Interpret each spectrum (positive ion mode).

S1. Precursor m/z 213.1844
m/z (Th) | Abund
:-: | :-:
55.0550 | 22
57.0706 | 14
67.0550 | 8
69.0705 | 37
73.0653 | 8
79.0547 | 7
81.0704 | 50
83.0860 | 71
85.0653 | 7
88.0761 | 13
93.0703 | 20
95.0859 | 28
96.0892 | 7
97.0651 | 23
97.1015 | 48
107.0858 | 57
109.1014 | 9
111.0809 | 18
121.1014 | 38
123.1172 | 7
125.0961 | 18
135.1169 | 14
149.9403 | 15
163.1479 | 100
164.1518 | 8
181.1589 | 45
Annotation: Ion formula C13H25O2+; adduct and structure open. RT = 7.5 min.
Ranked candidates for C13H26O3 [M+H-H2O]+: methyl 5-hydroxydodecanoate, CCCCCCCC(O)CCCC(=O)OC 7%; methyl 10-hydroxydodecanoate, CCC(O)CCCCCCCCC(=O)OC 5%; methyl 4-hydroxydodecanoate, CCCCCCCCC(O)CCC(=O)OC 3%; other 85%

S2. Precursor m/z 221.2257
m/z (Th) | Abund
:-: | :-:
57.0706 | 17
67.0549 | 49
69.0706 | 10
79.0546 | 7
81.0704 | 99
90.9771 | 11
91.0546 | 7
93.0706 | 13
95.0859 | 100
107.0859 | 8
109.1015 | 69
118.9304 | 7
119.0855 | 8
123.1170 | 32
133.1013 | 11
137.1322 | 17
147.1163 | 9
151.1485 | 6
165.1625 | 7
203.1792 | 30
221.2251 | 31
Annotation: Main product ions: 109.1015 C8H13+, 95.0859 C7H11+, 81.0704 C6H9+, 67.0549 C5H7+. Ion formula C16H29+; adduct and structure open. RT = 7.5 min

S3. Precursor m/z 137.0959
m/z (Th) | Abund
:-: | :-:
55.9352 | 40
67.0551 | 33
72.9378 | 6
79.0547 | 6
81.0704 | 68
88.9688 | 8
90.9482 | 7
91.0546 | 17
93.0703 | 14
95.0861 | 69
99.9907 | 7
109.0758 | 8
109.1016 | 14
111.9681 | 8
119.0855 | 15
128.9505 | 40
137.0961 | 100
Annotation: Ion formula C9H13O+; adduct and structure open. RT = 7.5 min

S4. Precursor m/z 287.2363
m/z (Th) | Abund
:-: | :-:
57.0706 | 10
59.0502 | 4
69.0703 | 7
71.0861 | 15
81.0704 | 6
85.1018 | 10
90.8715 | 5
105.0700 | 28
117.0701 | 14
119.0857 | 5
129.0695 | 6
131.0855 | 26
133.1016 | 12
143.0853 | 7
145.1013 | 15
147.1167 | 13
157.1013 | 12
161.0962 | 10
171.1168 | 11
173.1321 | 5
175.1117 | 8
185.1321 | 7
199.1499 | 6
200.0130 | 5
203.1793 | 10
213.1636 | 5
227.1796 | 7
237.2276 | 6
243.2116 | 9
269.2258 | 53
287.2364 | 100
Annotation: Ion formula C20H31O+; adduct and structure open. RT = 7.8 min

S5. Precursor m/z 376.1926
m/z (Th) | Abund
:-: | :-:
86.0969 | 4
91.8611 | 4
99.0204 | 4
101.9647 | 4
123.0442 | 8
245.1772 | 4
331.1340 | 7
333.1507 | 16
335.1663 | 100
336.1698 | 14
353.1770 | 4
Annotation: No annotation. RT = 7.9 min

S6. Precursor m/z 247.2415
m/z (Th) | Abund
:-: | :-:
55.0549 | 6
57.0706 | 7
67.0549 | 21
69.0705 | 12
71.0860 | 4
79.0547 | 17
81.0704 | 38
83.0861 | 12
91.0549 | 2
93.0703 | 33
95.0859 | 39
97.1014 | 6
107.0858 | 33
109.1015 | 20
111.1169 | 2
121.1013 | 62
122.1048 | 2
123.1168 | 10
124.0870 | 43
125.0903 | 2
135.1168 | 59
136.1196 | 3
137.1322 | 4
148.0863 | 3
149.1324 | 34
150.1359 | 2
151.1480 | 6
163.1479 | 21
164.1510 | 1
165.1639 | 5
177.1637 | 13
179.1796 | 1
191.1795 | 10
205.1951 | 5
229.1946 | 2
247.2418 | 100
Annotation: Ion formula C18H31+; adduct and structure open. RT = 7.9 min

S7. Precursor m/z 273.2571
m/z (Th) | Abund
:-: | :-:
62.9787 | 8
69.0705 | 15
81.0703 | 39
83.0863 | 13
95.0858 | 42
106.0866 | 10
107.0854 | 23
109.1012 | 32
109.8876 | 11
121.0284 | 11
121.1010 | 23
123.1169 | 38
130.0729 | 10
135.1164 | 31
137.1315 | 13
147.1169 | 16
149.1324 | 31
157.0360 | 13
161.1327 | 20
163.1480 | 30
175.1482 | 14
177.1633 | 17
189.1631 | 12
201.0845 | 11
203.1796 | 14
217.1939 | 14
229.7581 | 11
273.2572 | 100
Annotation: Ion formula C20H33+; adduct and structure open. RT = 8.0 min

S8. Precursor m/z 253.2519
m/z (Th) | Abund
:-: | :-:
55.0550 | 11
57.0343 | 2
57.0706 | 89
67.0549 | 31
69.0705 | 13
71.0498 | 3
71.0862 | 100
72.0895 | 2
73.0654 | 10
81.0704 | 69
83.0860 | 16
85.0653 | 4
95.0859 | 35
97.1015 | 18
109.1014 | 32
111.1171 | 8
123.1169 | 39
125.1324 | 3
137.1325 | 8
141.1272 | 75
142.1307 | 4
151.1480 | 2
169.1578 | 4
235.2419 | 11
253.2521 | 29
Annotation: Peaks explained: 141.1272 C9H17O+, 123.1169 C9H15+, 95.0859 C7H11+, 81.0704 C6H9+, 71.0862 C5H11+, 57.0706 C4H9+. Ion formula C17H33O+; adduct and structure open. Class: Fatty Acyls. RT = 8.1 min

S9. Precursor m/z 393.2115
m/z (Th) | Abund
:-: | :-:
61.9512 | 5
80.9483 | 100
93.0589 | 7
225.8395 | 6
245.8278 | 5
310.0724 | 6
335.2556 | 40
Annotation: No confident match or formula. RT = 8.1 min

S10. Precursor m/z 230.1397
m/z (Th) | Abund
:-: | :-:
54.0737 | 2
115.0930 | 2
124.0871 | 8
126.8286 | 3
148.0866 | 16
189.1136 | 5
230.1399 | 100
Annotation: Ion formula C12H16N5+; adduct and structure open. RT = 8.7 min

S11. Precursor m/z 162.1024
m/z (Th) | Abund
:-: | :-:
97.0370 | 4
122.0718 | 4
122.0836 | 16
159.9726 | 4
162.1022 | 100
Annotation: Likely formula C9H11N3 ([M+H]+, ion C9H12N3+). RT = 11.7 min

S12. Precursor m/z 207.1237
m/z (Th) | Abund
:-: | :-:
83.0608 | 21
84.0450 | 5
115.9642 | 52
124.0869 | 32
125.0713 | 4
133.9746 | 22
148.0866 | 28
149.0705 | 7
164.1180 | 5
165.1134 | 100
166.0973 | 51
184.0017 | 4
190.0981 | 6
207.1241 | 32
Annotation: Ion formula C10H15N4O+; adduct and structure open. RT = 11.8 min

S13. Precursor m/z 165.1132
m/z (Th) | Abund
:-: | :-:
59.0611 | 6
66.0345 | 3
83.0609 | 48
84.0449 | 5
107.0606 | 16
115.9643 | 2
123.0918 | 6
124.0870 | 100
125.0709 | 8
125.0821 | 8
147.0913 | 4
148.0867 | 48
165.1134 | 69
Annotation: Ion formula C8H13N4+; adduct and structure open. RT = 11.8 min

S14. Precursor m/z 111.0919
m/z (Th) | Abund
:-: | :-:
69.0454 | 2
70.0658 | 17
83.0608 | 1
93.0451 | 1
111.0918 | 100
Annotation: Ion formula C6H11N2+; adduct and structure open. RT = 11.8 min

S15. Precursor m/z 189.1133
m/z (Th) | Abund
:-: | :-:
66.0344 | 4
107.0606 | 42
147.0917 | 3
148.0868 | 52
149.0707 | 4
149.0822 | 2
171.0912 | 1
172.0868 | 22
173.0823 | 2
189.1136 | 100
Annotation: Fragments: 172.0868 C10H10N3+, 148.0868 C8H10N3+, 107.0606 C6H7N2+. Ion formula C10H13N4+; adduct and structure open. RT = 11.8 min

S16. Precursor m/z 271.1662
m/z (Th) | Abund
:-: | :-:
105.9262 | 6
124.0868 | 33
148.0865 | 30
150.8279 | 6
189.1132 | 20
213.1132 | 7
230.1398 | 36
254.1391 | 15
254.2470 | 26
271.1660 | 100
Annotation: Ion formula C14H19N6+; adduct and structure open. Another ion of the same compound would help confirm this. RT = 11.8 min

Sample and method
Source: Rattus norvegicus
Instrument: Q Exactive
Strain: Sprague Dawley
Time: time point 1
Method: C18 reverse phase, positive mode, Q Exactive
Extract: methanol-water methanol-water (1:1)
Material: feces
Treatment: control diet
Latitude and longitude as deposited: 42.06 N, 87.67 W
Project: ONR Primary - Stool and Plasma
